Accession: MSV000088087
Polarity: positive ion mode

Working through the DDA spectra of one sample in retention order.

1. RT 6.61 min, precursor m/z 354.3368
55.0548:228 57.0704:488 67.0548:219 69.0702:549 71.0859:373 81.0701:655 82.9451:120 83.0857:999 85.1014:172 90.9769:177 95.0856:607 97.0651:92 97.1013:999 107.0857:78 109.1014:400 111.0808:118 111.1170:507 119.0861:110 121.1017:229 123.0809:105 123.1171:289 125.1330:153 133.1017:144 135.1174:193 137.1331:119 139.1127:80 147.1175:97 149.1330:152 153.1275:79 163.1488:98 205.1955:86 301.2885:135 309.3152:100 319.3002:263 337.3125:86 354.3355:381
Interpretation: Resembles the [M+H]+ spectrum of FA 22:1 amide (m/z 338.3417); the precursor differs by +O. Formula C22H43NO2, [M+H]+. Suggests an extra oxygen (hydroxylated or oxidized form). Treat the relationship as a lead only.
Peak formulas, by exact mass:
- m/z 55.0548 C4H7+
- m/z 57.0704 C4H9+
- m/z 67.0548 C5H7+
- m/z 69.0702 C5H9+
- m/z 71.0859 C5H11+
- m/z 81.0701 C6H9+
- m/z 83.0857 C6H11+
- m/z 85.1014 C6H13+
- m/z 95.0856 C7H11+
- m/z 97.0651 C6H9O+
- m/z 97.1013 C7H13+
- m/z 107.0857 C8H11+
- m/z 109.1014 C8H13+
- m/z 111.0808 C7H11O+
- m/z 111.1170 C8H15+
- m/z 121.1017 C9H13+
- m/z 123.0809 C8H11O+
- m/z 123.1171 C9H15+
- m/z 125.1330 C9H17+
- m/z 135.1174 C10H15+
- m/z 137.1331 C10H17+
- m/z 139.1127 C9H15O+
- m/z 149.1330 C11H17+
- m/z 153.1275 C10H17O+
- m/z 163.1488 C12H19+
- m/z 319.3002 C22H39O+ (H2O + NH3 lost)
- m/z 354.3355 precursor

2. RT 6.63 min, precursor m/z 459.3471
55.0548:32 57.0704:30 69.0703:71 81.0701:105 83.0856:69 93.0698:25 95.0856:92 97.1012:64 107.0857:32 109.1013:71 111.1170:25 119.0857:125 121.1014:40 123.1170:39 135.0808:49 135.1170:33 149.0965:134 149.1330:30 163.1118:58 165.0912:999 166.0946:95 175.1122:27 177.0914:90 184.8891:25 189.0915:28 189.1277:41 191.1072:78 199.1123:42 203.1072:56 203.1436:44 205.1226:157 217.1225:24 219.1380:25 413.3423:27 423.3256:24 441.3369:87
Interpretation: The ion is C29H47O4+. Class: Prenol lipids. Confidence 1.00.
Peak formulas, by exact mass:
- m/z 69.0703 C5H9+
- m/z 81.0701 C6H9+
- m/z 83.0856 C6H11+
- m/z 95.0856 C7H11+
- m/z 97.1012 C7H13+
- m/z 109.1013 C8H13+
- m/z 119.0857 C9H11+
- m/z 121.1014 C9H13+
- m/z 135.0808 C9H11O+
- m/z 149.0965 C10H13O+
- m/z 163.1118 C11H15O+
- m/z 165.0912 C10H13O2+
- m/z 177.0914 C11H13O2+
- m/z 189.1277 C13H17O+
- m/z 191.1072 C12H15O2+
- m/z 199.1123 C14H15O+
- m/z 203.1072 C13H15O2+
- m/z 203.1436 C14H19O+
- m/z 205.1226 C13H17O2+
- m/z 441.3369 C29H45O3+ (H2O lost)

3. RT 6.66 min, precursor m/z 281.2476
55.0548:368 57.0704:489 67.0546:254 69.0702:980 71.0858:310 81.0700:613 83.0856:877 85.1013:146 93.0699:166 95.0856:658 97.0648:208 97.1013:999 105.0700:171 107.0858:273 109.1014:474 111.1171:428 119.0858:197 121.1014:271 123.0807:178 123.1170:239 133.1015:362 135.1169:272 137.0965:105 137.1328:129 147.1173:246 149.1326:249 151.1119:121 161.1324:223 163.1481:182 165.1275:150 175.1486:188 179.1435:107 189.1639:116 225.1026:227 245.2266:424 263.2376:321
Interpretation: The ion is C18H33O2+. Class: Fatty Acyls. Confidence 1.00.
Peak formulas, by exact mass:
- m/z 55.0548 C4H7+
- m/z 57.0704 C4H9+
- m/z 67.0546 C5H7+
- m/z 69.0702 C5H9+
- m/z 71.0858 C5H11+
- m/z 81.0700 C6H9+
- m/z 83.0856 C6H11+
- m/z 85.1013 C6H13+
- m/z 93.0699 C7H9+
- m/z 95.0856 C7H11+
- m/z 97.0648 C6H9O+
- m/z 97.1013 C7H13+
- m/z 105.0700 C8H9+
- m/z 107.0858 C8H11+
- m/z 109.1014 C8H13+
- m/z 111.1171 C8H15+
- m/z 119.0858 C9H11+
- m/z 121.1014 C9H13+
- m/z 123.0807 C8H11O+
- m/z 123.1170 C9H15+
- m/z 133.1015 C10H13+
- m/z 135.1169 C10H15+
- m/z 137.0965 C9H13O+
- m/z 137.1328 C10H17+
- m/z 147.1173 C11H15+
- m/z 149.1326 C11H17+
- m/z 151.1119 C10H15O+
- m/z 163.1481 C12H19+
- m/z 165.1275 C11H17O+
- m/z 179.1435 C12H19O+
- m/z 245.2266 C18H29+ (2 H2O lost)
- m/z 263.2376 C18H31O+ (H2O lost)

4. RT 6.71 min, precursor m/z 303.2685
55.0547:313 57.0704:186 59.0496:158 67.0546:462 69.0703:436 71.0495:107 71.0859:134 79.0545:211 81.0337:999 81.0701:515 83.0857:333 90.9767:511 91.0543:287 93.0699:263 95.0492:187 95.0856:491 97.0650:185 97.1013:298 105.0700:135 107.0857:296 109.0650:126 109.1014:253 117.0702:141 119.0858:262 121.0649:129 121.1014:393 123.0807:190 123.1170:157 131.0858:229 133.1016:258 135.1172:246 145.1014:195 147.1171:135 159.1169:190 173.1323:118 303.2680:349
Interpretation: The ion is C21H35O+. Confidence 1.00.
Peak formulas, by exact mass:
- m/z 55.0547 C4H7+
- m/z 57.0704 C4H9+
- m/z 59.0496 C3H7O+
- m/z 67.0546 C5H7+
- m/z 69.0703 C5H9+
- m/z 71.0495 C4H7O+
- m/z 71.0859 C5H11+
- m/z 79.0545 C6H7+
- m/z 81.0337 C5H5O+
- m/z 81.0701 C6H9+
- m/z 83.0857 C6H11+
- m/z 91.0543 C7H7+
- m/z 93.0699 C7H9+
- m/z 95.0492 C6H7O+
- m/z 95.0856 C7H11+
- m/z 97.0650 C6H9O+
- m/z 97.1013 C7H13+
- m/z 105.0700 C8H9+
- m/z 107.0857 C8H11+
- m/z 109.0650 C7H9O+
- m/z 109.1014 C8H13+
- m/z 117.0702 C9H9+
- m/z 119.0858 C9H11+
- m/z 121.0649 C8H9O+
- m/z 121.1014 C9H13+
- m/z 123.0807 C8H11O+
- m/z 123.1170 C9H15+
- m/z 131.0858 C10H11+
- m/z 133.1016 C10H13+
- m/z 135.1172 C10H15+
- m/z 145.1014 C11H13+
- m/z 147.1171 C11H15+
- m/z 159.1169 C12H15+
- m/z 173.1323 C13H17+
- m/z 303.2680 precursor

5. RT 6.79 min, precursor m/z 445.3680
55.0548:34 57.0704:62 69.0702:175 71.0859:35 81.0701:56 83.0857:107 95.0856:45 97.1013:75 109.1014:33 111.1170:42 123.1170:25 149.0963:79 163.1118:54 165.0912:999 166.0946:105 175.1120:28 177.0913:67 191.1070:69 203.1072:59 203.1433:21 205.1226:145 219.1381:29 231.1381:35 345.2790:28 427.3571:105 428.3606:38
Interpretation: The ion is C29H49O3+. Class: Prenol lipids. Confidence 1.00.
Peak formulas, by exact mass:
- m/z 57.0704 C4H9+
- m/z 69.0702 C5H9+
- m/z 81.0701 C6H9+
- m/z 83.0857 C6H11+
- m/z 95.0856 C7H11+
- m/z 97.1013 C7H13+
- m/z 111.1170 C8H15+
- m/z 149.0963 C10H13O+
- m/z 163.1118 C11H15O+
- m/z 165.0912 C10H13O2+
- m/z 177.0913 C11H13O2+
- m/z 191.1070 C12H15O2+
- m/z 203.1072 C13H15O2+
- m/z 205.1226 C13H17O2+
- m/z 427.3571 C29H47O2+ (H2O lost)

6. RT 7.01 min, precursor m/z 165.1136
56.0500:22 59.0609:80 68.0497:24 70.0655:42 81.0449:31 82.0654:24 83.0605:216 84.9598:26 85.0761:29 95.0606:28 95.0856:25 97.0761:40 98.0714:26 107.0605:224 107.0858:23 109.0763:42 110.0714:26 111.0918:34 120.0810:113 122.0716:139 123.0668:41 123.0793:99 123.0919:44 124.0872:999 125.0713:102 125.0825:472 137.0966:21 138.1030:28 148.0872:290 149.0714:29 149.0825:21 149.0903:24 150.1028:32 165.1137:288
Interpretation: The ion is C8H13N4+. Confidence 1.00.
Peak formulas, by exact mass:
- m/z 59.0609 C2H7N2+
- m/z 70.0655 C4H8N+ (C4H5N3 lost)
- m/z 83.0605 C4H7N2+ (C4H6N2 lost)
- m/z 107.0605 C6H7N2+ (C2H6N2 lost)
- m/z 109.0763 C6H9N2+ (C2H4N2 lost)
- m/z 122.0716 C6H8N3+ (C2H5N lost)
- m/z 123.0668 C5H7N4+ (C3H6 lost)
- m/z 123.0919 C7H11N2+ (CH2N2 lost)
- m/z 124.0872 C6H10N3+ (C2H3N lost)
- m/z 125.0825 C5H9N4+ (C3H4 lost)
- m/z 148.0872 C8H10N3+ (NH3 lost)
- m/z 165.1137 precursor

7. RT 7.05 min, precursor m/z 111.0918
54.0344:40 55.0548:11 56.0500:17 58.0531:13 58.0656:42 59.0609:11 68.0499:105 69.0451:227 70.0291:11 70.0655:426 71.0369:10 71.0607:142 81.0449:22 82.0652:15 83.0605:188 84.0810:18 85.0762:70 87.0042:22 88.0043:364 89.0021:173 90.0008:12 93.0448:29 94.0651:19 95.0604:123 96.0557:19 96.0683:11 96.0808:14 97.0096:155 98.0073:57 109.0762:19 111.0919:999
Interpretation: The ion is C6H11N2+. Confidence 1.00.
Peak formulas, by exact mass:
- m/z 54.0344 C3H4N+ (C3H7N lost)
- m/z 58.0656 C3H8N+ (C3H3N lost)
- m/z 68.0499 C4H6N+ (C2H5N lost)
- m/z 69.0451 C3H5N2+ (C3H6 lost)
- m/z 70.0655 C4H8N+ (C2H3N lost)
- m/z 71.0607 C3H7N2+ (C3H4 lost)
- m/z 81.0449 C4H5N2+ (C2H6 lost)
- m/z 83.0605 C4H7N2+ (C2H4 lost)
- m/z 84.0810 C5H10N+ (HCN lost)
- m/z 85.0762 C4H9N2+ (C2H2 lost)
- m/z 94.0651 C6H8N+ (NH3 lost)
- m/z 95.0604 C5H7N2+ (CH4 lost)
- m/z 111.0919 precursor

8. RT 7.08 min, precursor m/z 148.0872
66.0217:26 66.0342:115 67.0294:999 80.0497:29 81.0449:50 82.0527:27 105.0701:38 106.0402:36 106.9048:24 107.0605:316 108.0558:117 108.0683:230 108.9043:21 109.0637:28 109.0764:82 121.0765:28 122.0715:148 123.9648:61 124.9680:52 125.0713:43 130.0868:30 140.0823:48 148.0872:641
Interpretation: The ion is C8H10N3+. Confidence 1.00.
Peak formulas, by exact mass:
- m/z 66.0342 C4H4N+ (C4H6N2 lost)
- m/z 67.0294 C3H3N2+ (C5H7N lost)
- m/z 81.0449 C4H5N2+ (C4H5N lost)
- m/z 107.0605 C6H7N2+ (C2H3N lost)
- m/z 108.0558 C5H6N3+ (C3H4 lost)
- m/z 108.0683 C6H8N2+•
- m/z 109.0764 C6H9N2+ (C2HN lost)
- m/z 122.0715 C6H8N3+ (C2H2 lost)
- m/z 148.0872 precursor

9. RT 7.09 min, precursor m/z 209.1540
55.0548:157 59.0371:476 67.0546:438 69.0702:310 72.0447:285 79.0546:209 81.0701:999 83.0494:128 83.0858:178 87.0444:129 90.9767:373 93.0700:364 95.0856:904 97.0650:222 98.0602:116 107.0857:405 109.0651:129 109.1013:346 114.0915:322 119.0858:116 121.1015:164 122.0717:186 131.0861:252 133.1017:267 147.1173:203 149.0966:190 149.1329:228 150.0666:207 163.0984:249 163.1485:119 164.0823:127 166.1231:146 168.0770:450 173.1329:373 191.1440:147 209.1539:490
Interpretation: The ion is C13H21O2+. Confidence 1.00.
Peak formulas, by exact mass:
- m/z 55.0548 C4H7+
- m/z 67.0546 C5H7+
- m/z 69.0702 C5H9+
- m/z 79.0546 C6H7+
- m/z 81.0701 C6H9+
- m/z 83.0494 C5H7O+
- m/z 83.0858 C6H11+
- m/z 87.0444 C4H7O2+
- m/z 93.0700 C7H9+
- m/z 95.0856 C7H11+
- m/z 97.0650 C6H9O+
- m/z 107.0857 C8H11+
- m/z 109.0651 C7H9O+
- m/z 109.1013 C8H13+
- m/z 119.0858 C9H11+ (C4H10O2 lost)
- m/z 121.1015 C9H13+ (C4H8O2 lost)
- m/z 131.0861 C10H11+ (C3H10O2 lost)
- m/z 133.1017 C10H13+ (C3H8O2 lost)
- m/z 147.1173 C11H15+ (C2H6O2 lost)
- m/z 149.0966 C10H13O+ (C3H8O lost)
- m/z 149.1329 C11H17+ (C2H4O2 lost)
- m/z 163.1485 C12H19+ (CH2O2 lost)
- m/z 173.1329 C13H17+ (2 H2O lost)
- m/z 191.1440 C13H19O+ (H2O lost)
- m/z 209.1539 precursor

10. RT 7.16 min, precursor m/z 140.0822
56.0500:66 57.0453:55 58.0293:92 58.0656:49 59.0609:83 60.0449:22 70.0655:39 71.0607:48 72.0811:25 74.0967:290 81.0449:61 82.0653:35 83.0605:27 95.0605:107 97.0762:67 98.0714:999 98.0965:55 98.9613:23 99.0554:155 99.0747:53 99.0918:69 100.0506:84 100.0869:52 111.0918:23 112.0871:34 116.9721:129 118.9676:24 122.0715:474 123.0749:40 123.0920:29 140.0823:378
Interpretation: Likely formula C6H9N3O ([M+H]+, ion C6H10N3O+). Class: Organonitrogen compounds. Confidence 0.95.
Peak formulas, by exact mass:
- m/z 56.0500 C3H6N+ (C3H4N2O lost)
- m/z 57.0453 C2H5N2+ (C4H5NO lost)
- m/z 58.0293 C2H4NO+ (C4H6N2 lost)
- m/z 58.0656 C3H8N+ (C3H2N2O lost)
- m/z 59.0609 C2H7N2+ (C4H3NO lost)
- m/z 71.0607 C3H7N2+ (C3H3NO lost)
- m/z 81.0449 C4H5N2+ (C2H5NO lost)
- m/z 95.0605 C5H7N2+ (CH3NO lost)
- m/z 97.0762 C5H9N2+ (HNCO lost)
- m/z 98.0714 C4H8N3+ (C2H2O lost)
- m/z 99.0554 C4H7N2O+ (C2H3N lost)
- m/z 100.0506 C3H6N3O+ (C3H4 lost)
- m/z 122.0715 C6H8N3+ (H2O lost)
- m/z 140.0823 precursor

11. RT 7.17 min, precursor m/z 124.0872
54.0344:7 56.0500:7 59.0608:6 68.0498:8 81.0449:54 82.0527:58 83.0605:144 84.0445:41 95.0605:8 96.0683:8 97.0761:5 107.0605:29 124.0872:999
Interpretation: The ion is C6H10N3+. Confidence 1.00.
Peak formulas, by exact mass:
- m/z 54.0344 C3H4N+ (C3H6N2 lost)
- m/z 56.0500 C3H6N+ (C3H4N2 lost)
- m/z 59.0608 C2H7N2+ (C4H3N lost)
- m/z 68.0498 C4H6N+ (C2H4N2 lost)
- m/z 81.0449 C4H5N2+ (C2H5N lost)
- m/z 83.0605 C4H7N2+ (C2H3N lost)
- m/z 95.0605 C5H7N2+ (CH3N lost)
- m/z 107.0605 C6H7N2+ (NH3 lost)
- m/z 124.0872 precursor

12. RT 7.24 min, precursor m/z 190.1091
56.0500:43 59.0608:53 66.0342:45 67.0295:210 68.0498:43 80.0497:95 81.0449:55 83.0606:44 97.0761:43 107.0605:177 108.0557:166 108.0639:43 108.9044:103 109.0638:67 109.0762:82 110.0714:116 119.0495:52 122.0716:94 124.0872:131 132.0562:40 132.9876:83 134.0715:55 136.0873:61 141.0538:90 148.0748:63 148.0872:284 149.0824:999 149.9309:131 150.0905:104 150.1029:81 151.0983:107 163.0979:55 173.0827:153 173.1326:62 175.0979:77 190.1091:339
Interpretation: The ion is C9H12N5+. Confidence 0.99.
Peak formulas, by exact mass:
- m/z 56.0500 C3H6N+
- m/z 59.0608 C2H7N2+
- m/z 66.0342 C4H4N+
- m/z 67.0295 C3H3N2+
- m/z 68.0498 C4H6N+
- m/z 80.0497 C5H6N+
- m/z 81.0449 C4H5N2+
- m/z 83.0606 C4H7N2+
- m/z 97.0761 C5H9N2+ (C4H3N3 lost)
- m/z 107.0605 C6H7N2+ (C3H5N3 lost)
- m/z 108.0557 C5H6N3+ (C4H6N2 lost)
- m/z 109.0762 C6H9N2+ (C3H3N3 lost)
- m/z 110.0714 C5H8N3+ (C4H4N2 lost)
- m/z 122.0716 C6H8N3+ (C3H4N2 lost)
- m/z 124.0872 C6H10N3+ (C3H2N2 lost)
- m/z 132.0562 C7H6N3+ (C2H6N2 lost)
- m/z 134.0715 C7H8N3+ (C2H4N2 lost)
- m/z 136.0873 C7H10N3+ (C2H2N2 lost)
- m/z 148.0872 C8H10N3+ (CH2N2 lost)
- m/z 149.0824 C7H9N4+ (C2H3N lost)
- m/z 150.0905 C7H10N4+•
- m/z 150.1029 C8H12N3+ (CN2 lost)
- m/z 151.0983 C7H11N4+ (C2HN lost)
- m/z 163.0979 C8H11N4+ (HCN lost)
- m/z 173.0827 C9H9N4+ (NH3 lost)
- m/z 190.1091 precursor

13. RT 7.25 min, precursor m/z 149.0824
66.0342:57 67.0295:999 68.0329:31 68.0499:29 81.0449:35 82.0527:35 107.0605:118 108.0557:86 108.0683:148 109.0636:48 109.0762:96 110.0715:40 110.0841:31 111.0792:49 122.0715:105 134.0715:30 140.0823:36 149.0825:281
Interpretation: The ion is C7H9N4+. Confidence 1.00.
Peak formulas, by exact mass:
- m/z 66.0342 C4H4N+ (C3H5N3 lost)
- m/z 67.0295 C3H3N2+ (C4H6N2 lost)
- m/z 107.0605 C6H7N2+ (CH2N2 lost)
- m/z 108.0557 C5H6N3+ (C2H3N lost)
- m/z 108.0683 C6H8N2+•
- m/z 109.0762 C6H9N2+ (CN2 lost)
- m/z 122.0715 C6H8N3+ (HCN lost)
- m/z 149.0825 precursor

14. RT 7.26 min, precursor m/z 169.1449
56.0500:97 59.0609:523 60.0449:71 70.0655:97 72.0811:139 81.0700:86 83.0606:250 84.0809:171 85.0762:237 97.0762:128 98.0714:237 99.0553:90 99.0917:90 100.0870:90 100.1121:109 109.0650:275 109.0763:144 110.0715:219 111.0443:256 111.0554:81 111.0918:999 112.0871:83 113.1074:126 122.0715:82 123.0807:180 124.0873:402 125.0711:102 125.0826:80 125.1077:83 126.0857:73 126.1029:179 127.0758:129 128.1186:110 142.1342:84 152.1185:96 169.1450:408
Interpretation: Likely formula C8H16N4 ([M+H]+, ion C8H17N4+). Confidence 0.82.
Peak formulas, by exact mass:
- m/z 56.0500 C3H6N+
- m/z 59.0609 C2H7N2+
- m/z 70.0655 C4H8N+ (C4H9N3 lost)
- m/z 72.0811 C4H10N+ (C4H7N3 lost)
- m/z 81.0700 C6H9+ (C2H8N4 lost)
- m/z 83.0606 C4H7N2+ (C4H10N2 lost)
- m/z 84.0809 C5H10N+ (C3H7N3 lost)
- m/z 85.0762 C4H9N2+ (C4H8N2 lost)
- m/z 97.0762 C5H9N2+ (C3H8N2 lost)
- m/z 98.0714 C4H8N3+ (C4H9N lost)
- m/z 99.0917 C5H11N2+ (C3H6N2 lost)
- m/z 100.0870 C4H10N3+ (C4H7N lost)
- m/z 100.1121 C6H14N+ (C2H3N3 lost)
- m/z 109.0763 C6H9N2+ (C2H8N2 lost)
- m/z 110.0715 C5H8N3+ (C3H9N lost)
- m/z 111.0918 C6H11N2+ (C2H6N2 lost)
- m/z 112.0871 C5H10N3+ (C3H7N lost)
- m/z 113.1074 C6H13N2+ (C2H4N2 lost)
- m/z 124.0873 C6H10N3+ (C2H7N lost)
- m/z 125.0826 C5H9N4+ (C3H8 lost)
- m/z 125.1077 C7H13N2+ (CH4N2 lost)
- m/z 126.1029 C6H12N3+ (C2H5N lost)
- m/z 128.1186 C6H14N3+ (C2H3N lost)
- m/z 142.1342 C7H16N3+ (HCN lost)
- m/z 152.1185 C8H14N3+ (NH3 lost)
- m/z 169.1450 precursor

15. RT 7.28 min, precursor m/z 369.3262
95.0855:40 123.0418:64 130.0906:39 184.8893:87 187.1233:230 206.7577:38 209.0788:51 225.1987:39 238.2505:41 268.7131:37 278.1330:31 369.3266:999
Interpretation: Not annotated.

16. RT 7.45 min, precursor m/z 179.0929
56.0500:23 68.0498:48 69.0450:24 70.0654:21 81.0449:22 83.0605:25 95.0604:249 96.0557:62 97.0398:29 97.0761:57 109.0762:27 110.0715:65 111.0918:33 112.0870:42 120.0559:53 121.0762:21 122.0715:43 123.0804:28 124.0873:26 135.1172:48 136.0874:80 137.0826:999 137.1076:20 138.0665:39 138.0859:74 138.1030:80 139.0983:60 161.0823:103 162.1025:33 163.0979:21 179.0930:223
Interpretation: The ion is C8H11N4O+. Confidence 0.96.
Peak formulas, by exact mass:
- m/z 68.0498 C4H6N+
- m/z 95.0604 C5H7N2+ (C3H4N2O lost)
- m/z 96.0557 C4H6N3+ (C4H5NO lost)
- m/z 97.0761 C5H9N2+ (C3H2N2O lost)
- m/z 110.0715 C5H8N3+ (C3H3NO lost)
- m/z 112.0870 C5H10N3+ (C3HNO lost)
- m/z 120.0559 C6H6N3+ (C2H5NO lost)
- m/z 122.0715 C6H8N3+ (C2H3NO lost)
- m/z 136.0874 C7H10N3+ (HNCO lost)
- m/z 137.0826 C6H9N4+ (C2H2O lost)
- m/z 161.0823 C8H9N4+ (H2O lost)
- m/z 179.0930 precursor

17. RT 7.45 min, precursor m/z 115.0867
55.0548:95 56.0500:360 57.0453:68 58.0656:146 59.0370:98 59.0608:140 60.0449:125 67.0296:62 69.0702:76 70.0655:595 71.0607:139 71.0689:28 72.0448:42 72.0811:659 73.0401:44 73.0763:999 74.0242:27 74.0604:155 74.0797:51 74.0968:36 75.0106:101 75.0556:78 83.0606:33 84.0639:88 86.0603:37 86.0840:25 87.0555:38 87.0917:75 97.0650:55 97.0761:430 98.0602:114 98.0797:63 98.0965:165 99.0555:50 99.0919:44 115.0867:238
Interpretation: Likely formula C5H10N2O ([M+H]+, ion C5H11N2O+). Confidence 0.91.
Peak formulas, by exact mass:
- m/z 55.0548 C4H7+ (CH4N2O lost)
- m/z 56.0500 C3H6N+ (C2H5NO lost)
- m/z 57.0453 C2H5N2+ (C3H6O lost)
- m/z 58.0656 C3H8N+ (C2H3NO lost)
- m/z 59.0608 C2H7N2+ (C3H4O lost)
- m/z 60.0449 C2H6NO+ (C3H5N lost)
- m/z 67.0296 C3H3N2+ (C2H8O lost)
- m/z 70.0655 C4H8N+ (CH3NO lost)
- m/z 71.0607 C3H7N2+ (C2H4O lost)
- m/z 72.0448 C3H6NO+ (C2H5N lost)
- m/z 72.0811 C4H10N+ (HNCO lost)
- m/z 73.0401 C2H5N2O+ (C3H6 lost)
- m/z 73.0763 C3H9N2+ (C2H2O lost)
- m/z 74.0604 C3H8NO+ (C2H3N lost)
- m/z 75.0556 C2H7N2O+ (C3H4 lost)
- m/z 87.0917 C4H11N2+ (CO lost)
- m/z 97.0761 C5H9N2+ (H2O lost)
- m/z 98.0602 C5H8NO+ (NH3 lost)
- m/z 99.0555 C4H7N2O+ (CH4 lost)
- m/z 115.0867 precursor

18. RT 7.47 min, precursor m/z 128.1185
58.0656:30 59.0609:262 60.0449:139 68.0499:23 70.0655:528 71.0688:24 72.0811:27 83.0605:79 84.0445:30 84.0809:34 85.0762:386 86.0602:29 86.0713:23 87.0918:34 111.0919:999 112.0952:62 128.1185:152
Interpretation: The ion is C6H14N3+. Confidence 1.00.
Chance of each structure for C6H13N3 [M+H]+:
- 0.10 2-(2-methyl-4,5-dihydroimidazol-1-yl)ethanamine, CC1=NCCN1CCN
- 0.90 not listed
Peak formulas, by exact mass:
- m/z 59.0609 C2H7N2+ (C4H7N lost)
- m/z 70.0655 C4H8N+ (C2H6N2 lost)
- m/z 83.0605 C4H7N2+ (C2H7N lost)
- m/z 85.0762 C4H9N2+ (C2H5N lost)
- m/z 111.0919 C6H11N2+ (NH3 lost)
- m/z 128.1185 precursor
